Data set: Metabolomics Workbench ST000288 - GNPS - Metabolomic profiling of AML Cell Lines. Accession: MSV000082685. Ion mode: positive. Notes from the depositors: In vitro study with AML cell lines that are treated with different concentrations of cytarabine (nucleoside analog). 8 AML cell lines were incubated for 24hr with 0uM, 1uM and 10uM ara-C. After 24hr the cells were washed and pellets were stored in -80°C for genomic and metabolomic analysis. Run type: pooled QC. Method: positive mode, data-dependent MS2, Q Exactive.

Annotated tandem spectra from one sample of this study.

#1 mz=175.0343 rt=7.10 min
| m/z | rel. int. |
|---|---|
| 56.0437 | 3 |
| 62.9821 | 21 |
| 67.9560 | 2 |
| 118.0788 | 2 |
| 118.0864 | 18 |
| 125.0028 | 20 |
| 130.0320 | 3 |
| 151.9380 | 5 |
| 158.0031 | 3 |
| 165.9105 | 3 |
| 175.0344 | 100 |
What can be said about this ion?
Unassigned.

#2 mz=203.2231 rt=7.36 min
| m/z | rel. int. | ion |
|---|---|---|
| 87.8689 | 5 |  |
| 112.1122 | 65 |  |
| 129.1387 | 100 | C7H17N2+ (loss of C3H10N2) |
| 130.1425 | 7 |  |
| 139.9823 | 12 |  |
| 203.2230 | 12 | C10H27N4+ precursor |
Identity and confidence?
Likely formula C10H26N4 ([M+H]+, ion C10H27N4+). Class: Organonitrogen compounds. (p = 0.97).
Possible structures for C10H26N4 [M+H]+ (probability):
  Spermine, NCCCNCCCCNCCCN: 0.30
  Thermospermine, NCCCCNCCCNCCCN: 0.21
  none of these: 0.49

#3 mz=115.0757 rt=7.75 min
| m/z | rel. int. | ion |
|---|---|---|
| 69.0702 | 100 | C5H9+ (loss of CH2O2) |
| 71.0294 | 6 |  |
| 73.0650 | 19 | C4H9O+ (loss of C2H2O) |
| 97.0651 | 25 | C6H9O+ (loss of H2O) |
| 115.0757 | 10 | C6H11O2+ precursor |
Which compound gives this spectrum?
Likely formula C6H10O2 ([M+H]+, ion C6H11O2+). Class: Lactones. (p = 0.96).
Possible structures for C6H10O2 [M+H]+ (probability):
  Caprolactone, O=C1CCCCCO1: 0.16
  5-Hexanolide, CC1CCCC(=O)O1: 0.05
  Gamma-Caprolactone, CCC1CCC(=O)O1: 0.04
  none of these: 0.75
